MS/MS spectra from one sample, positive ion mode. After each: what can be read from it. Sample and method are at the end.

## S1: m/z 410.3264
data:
  81.0701: 86  # C6H9+
  95.0856: 77  # C7H11+
  107.0855: 57  # C8H11+
  109.1013: 57  # C8H13+
  121.1012: 67  # C9H13+
  133.1012: 45  # C10H13+
  135.1168: 106  # C10H15+
  147.1169: 69  # C11H15+
  149.1325: 82  # C11H17+
  161.1326: 80  # C12H17+
  163.1483: 55  # C12H19+
  175.1482: 77  # C13H19+
  181.1222: 41  # C11H17O2+
  189.1639: 60  # C14H21+
  195.1379: 73  # C12H19O2+
  201.1638: 38  # C15H21+
  203.1794: 40
  215.1797: 111  # C16H23+
  221.1538: 69  # C14H21O2+
  229.1951: 48
  243.2107: 59
  247.1691: 68
  261.1847: 48
  275.2000: 50
  321.2572: 65  # C24H33+ (H11NO4 lost)
  339.2685: 123  # C24H35O+ (H9NO3 lost)
  357.2791: 999  # C24H37O2+ (2 H2O + NH3 lost)
  358.2824: 297
Result: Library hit: Deoxycholic acid; C24H40O4; [M+NH4]+; CC(CCC(=O)O)C1CCC2C3CCC4CC(O)CCC4(C)C3CC(O)C12C. Ambiguous: ChenoDeoxyCholic acid (CC(CCC(=O)O)C1CCC2C3C(O)CC4CC(O)CCC4(C)C3CCC12C) fits too. tR 4.9 min.

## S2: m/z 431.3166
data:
  69.0703: 337
  81.0700: 563  # C6H9+
  83.0856: 266
  93.0700: 473  # C7H9+
  95.0856: 854  # C7H11+
  97.1012: 281
  105.0700: 310  # C8H9+
  107.0856: 660  # C8H11+
  109.1013: 696  # C8H13+
  119.0855: 999  # C9H11+
  121.1012: 631  # C9H13+
  123.1169: 326
  133.1014: 420  # C10H13+
  135.0804: 928  # C9H11O+
  135.1166: 521  # C10H15+
  145.1010: 347  # C11H13+
  147.1170: 440  # C11H15+
  149.0959: 436  # C10H13O+
  149.1326: 297  # C11H17+
  159.1172: 363  # C12H15+
  161.0960: 316  # C11H13O+
  175.1123: 410  # C12H15O+
  189.1637: 248
  235.1692: 522  # C15H23O2+
  395.2930: 625  # C27H39O2+ (2 H2O lost)
  396.2975: 277
  413.3032: 617  # C27H41O3+ (H2O lost)
  431.3196: 679  # C27H43O4+ (precursor)
Result: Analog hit: 9-acetyl-17-hydroxy-10,14-dimethyl-20-oxahexacyclo[11.9.0.0<2,10>.0<4,9>.0<14, 19>.0<19,21>]docosane | CC(=O)C12CCCCC1CC1C3CC4OC45CC(O)CCC5(C)C3CCC12C | [M+H]+ | delta +44.0262 | +C2H4O. So [M+H]+ of C27H42O4. The link is tentative. tR 4.9 min.

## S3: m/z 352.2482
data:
  81.0701: 276  # C6H9+
  93.0701: 163  # C7H9+
  95.0856: 280  # C7H11+
  105.0699: 97  # C8H9+
  107.0855: 167  # C8H11+
  109.1013: 272  # C8H13+
  119.0856: 126  # C9H11+
  121.1014: 192  # C9H13+
  123.1169: 110  # C9H15+
  133.1013: 154  # C10H13+
  135.1169: 218  # C10H15+
  139.0755: 91  # C8H11O2+
  145.1010: 126  # C11H13+
  147.1176: 117  # C11H15+
  149.1326: 94  # C11H17+
  159.1171: 104  # C12H15+
  193.1218: 137  # C12H17O2+
  207.1380: 167  # C13H19O2+
  215.1797: 127  # C16H23+
  230.1409: 103
  243.2105: 112  # C18H27+
  271.2050: 286  # C19H27O+ (CH7NO3 lost)
  289.2159: 999  # C19H29O2+ (CH5NO2 lost)
  290.2186: 199
  299.2019: 102  # C20H27O2+ (2 H2O + NH3 lost)
  317.2109: 120  # C20H29O3+ (H2O + NH3 lost)
  324.2537: 255  # C19H34NO3+ (CO lost)
  335.2205: 239  # C20H31O4+ (NH3 lost)
Result: The ion is C20H34NO4+. Estimated probability 1.00. tR 4.9 min.

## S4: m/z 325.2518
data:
  81.0701: 57  # C6H9+
  93.0700: 44  # C7H9+
  95.0856: 71  # C7H11+
  105.0700: 69  # C8H9+
  107.0856: 81  # C8H11+
  109.1013: 81  # C8H13+
  119.0855: 55  # C9H11+
  121.1012: 44  # C9H13+
  133.1013: 51  # C10H13+
  135.1168: 30  # C10H15+
  145.1013: 278  # C11H13+
  147.1169: 636  # C11H15+
  148.1202: 78
  149.1329: 38  # C11H17+
  159.1171: 75  # C12H15+
  161.1327: 77  # C12H17+
  165.1276: 81  # C11H17O+
  173.1324: 36  # C13H17+
  197.1324: 61  # C15H17+
  199.1482: 89  # C15H19+
  201.1642: 38  # C15H21+
  211.1483: 63  # C16H19+
  213.1638: 86  # C16H21+
  215.1793: 65  # C16H23+
  255.2104: 55  # C19H27+ (C4H6O lost)
  307.2420: 225  # C23H31+ (H2O lost)
  308.2452: 61
  325.2520: 999  # C23H33O+ (precursor)
Result: The ion is C23H33O+. Estimated probability 0.99. tR 4.8 min.

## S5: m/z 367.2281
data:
  67.0546: 130  # C5H7+
  69.0703: 127  # C5H9+
  79.0546: 126  # C6H7+
  81.0702: 336  # C6H9+
  93.0699: 224  # C7H9+
  95.0855: 356  # C7H11+
  105.0703: 152  # C8H9+
  107.0855: 194  # C8H11+
  109.1010: 252  # C8H13+
  119.0856: 174  # C9H11+
  121.1012: 388  # C9H13+
  123.1170: 162  # C9H15+
  133.1014: 206  # C10H13+
  135.1169: 208  # C10H15+
  145.1014: 134  # C11H13+
  147.1169: 314  # C11H15+
  149.0964: 122  # C10H13O+
  149.1327: 139  # C11H17+
  159.1172: 124  # C12H15+
  171.0812: 122  # C12H11O+
  173.0961: 762  # C12H13O+
  173.1326: 164  # C13H17+
  255.2112: 226  # C19H27+
  301.2152: 187  # C20H29O2+ (C4H2O lost)
  309.1809: 201
  333.2405: 202
  349.2183: 174  # C24H29O2+ (H2O lost)
  367.2292: 999  # C24H31O3+ (precursor)
Result: The ion is C24H31O3+. Likely class: Steroids and steroid derivatives. Estimated probability 1.00. tR 5.0 min.

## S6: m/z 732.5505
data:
  57.0340: 79  # C3H5O+
  59.0497: 999  # C3H7O+
  60.0530: 36
  115.0755: 49  # C6H11O2+
  117.0910: 390  # C6H13O2+
  145.0286: 58  # C9H5O2+
  175.1330: 150  # C9H19O3+
  177.0548: 250  # C10H9O3+
  178.0580: 90
  233.1750: 54  # C12H25O4+
  321.1825: 125
  322.1880: 33
  339.1934: 121  # C22H27O3+
  340.1977: 36
  447.3478: 30
Result: [M+NH4]+ of C36H74O13: PPG (12), CC(O)COC(C)COC(C)COC(C)COC(C)COC(C)COC(C)COC(C)COC(C)COC(C)COC(C)COC(C)CO. Likely class: Organooxygen compounds. Estimated probability 0.91. tR 5.0 min.
Chance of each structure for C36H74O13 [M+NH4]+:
PPG (12), CC(O)COC(C)COC(C)COC(C)COC(C)COC(C)COC(C)COC(C)COC(C)COC(C)COC(C)COC(C)CO, p=0.91
other, p=0.09

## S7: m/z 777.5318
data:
  145.1013: 81  # C11H13+
  147.1168: 254  # C11H15+
  161.1330: 36
  165.1268: 35
  199.1477: 31
  211.1486: 36
  213.1642: 31
  307.2419: 71  # C23H31+
  325.2524: 594  # C23H33O+
  326.2559: 115
  335.2375: 88  # C24H31O+
  353.2478: 216  # C24H33O2+
  354.2508: 48
  371.2583: 999  # C24H35O3+
  372.2616: 220
  387.2144: 44  # C23H31O5+
  388.2177: 34
  389.2689: 331  # C24H37O4+
  390.2728: 74
  437.1927: 31
Result: The ion is C48H73O8+. Likely class: Steroids and steroid derivatives. Estimated probability 1.00. tR 4.8 min.

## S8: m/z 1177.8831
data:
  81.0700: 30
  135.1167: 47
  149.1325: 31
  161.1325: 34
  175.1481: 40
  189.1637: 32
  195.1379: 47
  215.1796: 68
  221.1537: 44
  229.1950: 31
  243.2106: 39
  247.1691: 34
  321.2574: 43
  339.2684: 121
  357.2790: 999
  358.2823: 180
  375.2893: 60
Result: Unknown. tR 5.0 min.

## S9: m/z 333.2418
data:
  81.0701: 32
  83.0857: 31
  149.0599: 244  # C9H9O2+
  149.0962: 999  # C10H13O+
  150.0632: 35
  150.0996: 116
  151.0754: 75  # C9H11O2+
  177.0912: 38
  191.1066: 35
Result: The ion is C21H33O3+. Estimated probability 1.00. tR 5.0 min.

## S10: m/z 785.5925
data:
  81.0701: 52  # C6H9+
  95.0855: 44  # C7H11+
  107.0856: 34
  109.1013: 40  # C8H13+
  121.1011: 37
  135.1168: 72  # C10H15+
  147.1168: 41  # C11H15+
  149.1326: 53  # C11H17+
  161.1326: 49  # C12H17+
  163.1481: 39
  175.1482: 52  # C13H19+
  181.1225: 31
  189.1637: 45  # C14H21+
  195.1379: 58  # C12H19O2+
  201.1638: 33
  203.1797: 32
  215.1797: 83  # C16H23+
  221.1538: 57  # C14H21O2+
  229.1950: 42  # C17H25+
  243.2105: 47  # C18H27+
  247.1690: 42  # C16H23O2+
  261.1848: 32
  275.2002: 37
  321.2576: 56  # C24H33+
  339.2685: 124  # C24H35O+
  340.2714: 32
  357.2791: 999  # C24H37O2+
  358.2824: 240
Result: The ion is C48H81O8+. Likely class: Steroids and steroid derivatives. Estimated probability 1.00. tR 5.0 min.
Chance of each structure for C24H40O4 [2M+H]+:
Hyodeoxycholic acid, CC(CCC(=O)O)C1CCC2C3CC(O)C4CC(O)CCC4(C)C3CCC12C, p=0.30
ChenoDeoxyCholic acid, CC(CCC(=O)O)C1CCC2C3C(O)CC4CC(O)CCC4(C)C3CCC12C, p=0.12
CC(CCC(=O)O)C1CCC2C3CCC4CC(O)CCC4(C)C3C(O)CC12C, p=0.04
other, p=0.54

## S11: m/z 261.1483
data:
  56.9654: 59
  81.0701: 75  # C6H9+
  83.0494: 58  # C5H7O+
  97.9914: 112
  99.0441: 235  # C5H7O2+
  101.0599: 93  # C5H9O2+
  119.0856: 227  # C9H11+
  127.0755: 71  # C7H11O2+
  133.1012: 156  # C10H13+
  135.0803: 280  # C9H11O+
  147.0805: 887  # C10H11O+
  148.0836: 114
  159.0804: 72  # C11H11O+
  161.0957: 110  # C11H13O+
  163.0755: 74  # C10H11O2+ (C6H10O lost)
  173.0958: 80  # C12H13O+ (C4H8O2 lost)
  183.1170: 65  # C14H15+ (C2H6O3 lost)
  187.1122: 56  # C13H15O+ (C3H6O2 lost)
  197.1321: 91  # C15H17+ (CH2O2 + H2O lost)
  199.1118: 214  # C14H15O+ (C2H6O2 lost)
  201.1272: 166  # C14H17O+ (C2H4O2 lost)
  215.1433: 329  # C15H19O+ (CH2O2 lost)
  216.1467: 56
  225.1274: 189  # C16H17O+ (2 H2O lost)
  243.1379: 743  # C16H19O2+ (H2O lost)
  244.1416: 165
  245.2264: 57
  261.1489: 999  # C16H21O3+ (precursor)
Result: The ion is C16H21O3+. Estimated probability 1.00. tR 5.0 min.

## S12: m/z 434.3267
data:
  69.0339: 86  # C4H5O+
  69.0703: 88  # C5H9+
  81.0701: 135  # C6H9+
  93.0699: 66  # C7H9+
  95.0856: 180  # C7H11+
  107.0857: 202  # C8H11+
  109.1013: 136  # C8H13+
  119.0856: 999  # C9H11+
  120.0889: 501
  121.1014: 129  # C9H13+
  123.1171: 67  # C9H15+
  133.1012: 85  # C10H13+
  135.0806: 319  # C9H11O+
  135.1167: 122  # C10H15+
  136.0841: 189
  145.1012: 77  # C11H13+
  147.1171: 115  # C11H15+
  149.0964: 151  # C10H13O+
  159.1172: 97  # C12H15+
  161.1325: 112  # C12H17+
  187.1480: 62  # C14H19+
  255.2106: 81  # C19H27+
  273.2206: 124  # C19H29O+
  287.2011: 59  # C19H27O2+
  397.3110: 235
  398.3134: 87
  415.3221: 85
  434.3277: 150  # C26H44NO4+ (precursor)
Result: The ion is C26H44NO4+. Estimated probability 0.93. tR 4.8 min.

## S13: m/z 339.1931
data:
  253.1949: 46  # C19H25+ (CH3NaO3 lost)
  299.2004: 33
  321.1823: 999  # C20H26NaO2+ (H2O lost)
  322.1856: 254
  339.1933: 170  # C20H28NaO3+ (precursor)
Result: Ion C20H28NaO3+, likely [M+Na]+ of C20H28O3; structure open. Estimated probability 0.92. tR 5.0 min.
Chance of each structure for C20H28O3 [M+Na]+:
CC(C)(O)c1ccc2c(c1)CCC1C(C)(C(=O)O)CCCC21C, p=0.47
CC(C)c1ccc2c(c1)C(O)CC1C(C)(C(=O)O)CCCC21C, p=0.10
other, p=0.43

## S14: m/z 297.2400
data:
  57.0704: 244  # C4H9+
  67.0546: 534  # C5H7+
  69.0703: 309  # C5H9+
  71.0859: 550  # C5H11+
  81.0701: 835  # C6H9+
  83.0858: 252  # C6H11+
  85.1015: 155  # C6H13+
  93.0700: 289  # C7H9+
  95.0856: 851  # C7H11+
  97.1012: 202  # C7H13+
  99.0805: 552  # C6H11O+
  107.0855: 292  # C8H11+
  109.1012: 536  # C8H13+
  113.0962: 217  # C7H13O+
  121.1011: 306  # C9H13+
  123.1168: 251  # C9H15+
  133.1012: 180  # C10H13+
  135.1168: 268  # C10H15+
  137.1327: 156  # C10H17+
  145.1012: 191  # C11H13+
  147.1169: 382  # C11H15+
  149.1325: 186  # C11H17+
  153.1276: 172  # C10H17O+
  243.2107: 163  # C18H27+ (3 H2O lost)
  261.2212: 328  # C18H29O+ (2 H2O lost)
  278.2190: 152
  279.2312: 999  # C18H31O2+ (H2O lost)
  280.2346: 268
Result: The ion is C18H33O3+. Estimated probability 1.00. tR 4.9 min.

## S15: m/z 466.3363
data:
  75.0266: 999  # C3H7S+
  81.0701: 172  # C6H9+
  92.0529: 309  # C3H10NS+
  93.0700: 85  # C7H9+
  95.0856: 184  # C7H11+
  107.0855: 137  # C8H11+
  109.1012: 174  # C8H13+
  119.0856: 92  # C9H11+
  121.1012: 132  # C9H13+
  133.1012: 104  # C10H13+
  135.1169: 174  # C10H15+
  145.1012: 81  # C11H13+
  147.1169: 124  # C11H15+
  149.0966: 114  # C10H13O+
  149.1326: 94  # C11H17+
  151.0754: 81  # C9H11O2+
  159.1170: 99  # C12H15+
  161.1327: 128  # C12H17+
  174.0947: 96  # C8H16NOS+
  201.1637: 81  # C15H21+
  215.1797: 144  # C16H23+
  321.2576: 109  # C24H33+
  339.2682: 193  # C24H35O+
  413.3055: 281  # C24H45O3S+ (C3H3N lost)
  414.3085: 100
  430.3139: 760  # C27H44NOS+ (2 H2O lost)
  431.3185: 299
  448.3240: 212  # C27H46NO2S+ (H2O lost)
Result: Ion C27H48NO3S+, likely [M+H]+ of C27H47NO3S; structure open. Likely class: Steroids and steroid derivatives. Estimated probability 0.83. tR 5.1 min.
Chance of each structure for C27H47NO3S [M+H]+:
CSCCNC(=O)CCC(C)C1CCC2C3CCC4CC(O)CCC4(C)C3CC(O)C12C, p=0.16
CSCCNC(=O)CCC(C)C1CCC2C3C(O)CC4CC(O)CCC4(C)C3CCC12C, p=0.11
CSCCNC(=O)CCC(C)C1CCC2C3CC(O)C4CC(O)CCC4(C)C3CCC12C (in silico), p=0.03
other, p=0.70

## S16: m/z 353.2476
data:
  81.0701: 160  # C6H9+
  93.0700: 89  # C7H9+
  95.0856: 149  # C7H11+
  107.0856: 127  # C8H11+
  109.1013: 177  # C8H13+
  119.0856: 134  # C9H11+
  121.1011: 99  # C9H13+
  133.1013: 106  # C10H13+
  135.1169: 117  # C10H15+
  145.1013: 118  # C11H13+
  147.1171: 126  # C11H15+
  149.0961: 104  # C10H13O+
  159.1170: 96  # C12H15+
  171.1172: 87  # C13H15+
  197.1330: 100  # C15H17+
  199.1479: 144  # C15H19+
  201.1638: 92  # C15H21+
  211.1484: 162  # C16H19+
  229.1594: 90  # C16H21O+
  243.1380: 122  # C16H19O2+
  271.2062: 236  # C19H27O+ (C5H6O lost)
  289.2159: 608  # C19H29O2+ (C5H4 lost)
  290.2195: 159
  307.2416: 140  # C23H31+ (CH2O2 lost)
  317.2164: 103
  335.2380: 359  # C24H31O+ (H2O lost)
  336.2423: 102
  353.2487: 999  # C24H33O2+ (precursor)
Result: Tentative composition C24H33O2+. Estimated probability 0.79. tR 4.8 min.

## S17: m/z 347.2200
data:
  81.0701: 97  # C6H9+
  93.0699: 81  # C7H9+
  95.0856: 90  # C7H11+
  107.0856: 85  # C8H11+
  109.1012: 57  # C8H13+
  121.1013: 56  # C9H13+
  135.1169: 55  # C10H15+
  147.1169: 55  # C11H15+
  149.0963: 97  # C10H13O+
  159.1171: 78  # C12H15+
  165.0912: 999  # C10H13O2+
  166.0946: 110
  175.1119: 77  # C12H15O+
  177.0912: 139  # C11H13O2+
  177.1273: 116  # C12H17O+
  189.0912: 97  # C12H13O2+
  191.1066: 106  # C12H15O2+
  199.1117: 70  # C14H15O+
  203.1067: 548  # C13H15O2+
  204.1103: 81
  205.1224: 149  # C13H17O2+
  217.1227: 124  # C14H17O2+
  219.1018: 91  # C13H15O3+
  231.1381: 56  # C15H19O2+
  311.1999: 160  # C21H27O2+ (2 H2O lost)
  329.2109: 306  # C21H29O3+ (H2O lost)
  330.2143: 82
  347.2224: 239  # C21H31O4+ (precursor)
Result: Ion C21H31O4+, likely [M+H]+ of C21H30O4; structure open. Estimated probability 0.70. tR 4.8 min.

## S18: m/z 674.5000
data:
  57.0340: 86  # C3H5O+
  59.0496: 999  # C3H7O+
  99.0804: 30
  115.0755: 48  # C6H11O2+
  117.0910: 372  # C6H13O2+
  175.1330: 137  # C9H19O3+
  233.1746: 47  # C12H25O4+
Result: [M+NH4]+ of C33H68O12: PPG (11), CC(O)COC(C)COC(C)COC(C)COC(C)COC(C)COC(C)COC(C)COC(C)COC(C)COC(C)CO. Likely class: Organooxygen compounds. Estimated probability 0.94. tR 4.9 min.
Chance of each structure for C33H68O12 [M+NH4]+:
PPG (11), CC(O)COC(C)COC(C)COC(C)COC(C)COC(C)COC(C)COC(C)COC(C)COC(C)COC(C)CO, p=0.94
other, p=0.06

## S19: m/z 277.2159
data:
  55.0547: 118  # C4H7+
  56.9653: 113
  67.0547: 238  # C5H7+
  69.0703: 170  # C5H9+
  79.0545: 246  # C6H7+
  81.0701: 361  # C6H9+
  83.0858: 142  # C6H11+
  91.0543: 165  # C7H7+
  93.0700: 518  # C7H9+
  95.0492: 102  # C6H7O+
  95.0856: 297  # C7H11+
  99.0805: 114  # C6H11O+
  105.0701: 136  # C8H9+
  107.0856: 384  # C8H11+
  109.1013: 213  # C8H13+
  111.0804: 113  # C7H11O+
  119.0859: 168  # C9H11+
  121.1014: 414  # C9H13+
  123.0807: 127  # C8H11O+
  133.1013: 210  # C10H13+
  135.1171: 223  # C10H15+
  147.1171: 173  # C11H15+
  149.1323: 243  # C11H17+
  161.1324: 104  # C12H17+
  235.1697: 170  # C15H23O2+ (C3H6 lost)
  237.1501: 117
  259.2053: 104  # C18H27O+ (H2O lost)
  277.2159: 999  # C18H29O2+ (precursor)
Result: The ion is C18H29O2+. Likely class: Fatty Acyls. Estimated probability 1.00. tR 4.9 min.

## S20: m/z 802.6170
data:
  81.0701: 32
  135.1168: 43  # C10H15+
  161.1325: 34
  175.1482: 37
  189.1637: 30
  195.1379: 45  # C12H19O2+
  215.1796: 58  # C16H23+
  221.1537: 38
  243.2107: 36
  247.1690: 35
  321.2571: 39
  339.2683: 122  # C24H35O+
  355.2635: 52  # C24H35O2+
  356.2665: 60
  357.2790: 999  # C24H37O2+
  358.2823: 238
  374.2772: 34
  375.2891: 78  # C24H39O3+
  409.3144: 37
  410.3261: 61  # C24H44NO4+
  413.2663: 38
Result: The ion is C48H84NO8+. This ion alone may not settle the call. Estimated probability 0.98. tR 5.0 min.

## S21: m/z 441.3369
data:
  57.0704: 162  # C4H9+
  67.0546: 93  # C5H7+
  69.0702: 159  # C5H9+
  71.0859: 108  # C5H11+
  81.0701: 280  # C6H9+
  83.0858: 148  # C6H11+
  93.0699: 117  # C7H9+
  95.0856: 340  # C7H11+
  105.0701: 90  # C8H9+
  107.0857: 168  # C8H11+
  109.1013: 325  # C8H13+
  119.0855: 115  # C9H11+
  121.1014: 139  # C9H13+
  123.1168: 167  # C9H15+
  133.1011: 99  # C10H13+
  135.1169: 124  # C10H15+
  145.1012: 138  # C11H13+
  147.1167: 109  # C11H15+
  149.0962: 571  # C10H13O+
  159.1172: 142  # C12H15+
  161.1328: 108  # C12H17+
  165.0911: 93  # C10H13O2+
  213.1636: 96  # C16H21+
  255.2106: 106  # C19H27+
  268.2631: 106
  299.2577: 999  # C18H35O3+
  300.2610: 291
  441.3373: 342  # C29H45O3+ (precursor)
Result: The ion is C29H45O3+. Estimated probability 0.96. tR 4.9 min.

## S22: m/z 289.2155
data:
  60.0449: 234
  81.0701: 980  # C6H9+
  93.0700: 339  # C7H9+
  95.0856: 786  # C7H11+
  97.1013: 259  # C7H13+
  107.0857: 253  # C8H11+
  109.1013: 794  # C8H13+
  119.0856: 419  # C9H11+
  121.1012: 360  # C9H13+
  123.1168: 228  # C9H15+
  133.1013: 843  # C10H13+
  135.1169: 971  # C10H15+
  139.0753: 219  # C8H11O2+
  145.1013: 383  # C11H13+
  147.1169: 252  # C11H15+
  149.1326: 468  # C11H17+
  155.1067: 200  # C9H15O2+
  159.1171: 197  # C12H15+
  165.0911: 231  # C10H13O2+
  173.1327: 239  # C13H17+
  187.1482: 206  # C14H19+
  193.1223: 288  # C12H17O2+ (C7H12 lost)
  207.1381: 750  # C13H19O2+ (C6H10 lost)
  215.1798: 551  # C16H23+ (C3H6O2 lost)
  219.1383: 348  # C14H19O2+ (C5H10 lost)
  243.2108: 584  # C18H27+ (CH2O2 lost)
  271.2050: 273  # C19H27O+ (H2O lost)
  289.2156: 999  # C19H29O2+ (precursor)
Result: The ion is C19H29O2+. Estimated probability 1.00. tR 4.9 min.

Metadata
Organism or sample type: Rattus norvegicus
Acquired on: Q Exactive
Study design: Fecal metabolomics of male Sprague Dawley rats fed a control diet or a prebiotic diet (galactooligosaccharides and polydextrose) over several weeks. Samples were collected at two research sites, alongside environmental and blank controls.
Material: feces
Dataset: ONR RatStudy
Repository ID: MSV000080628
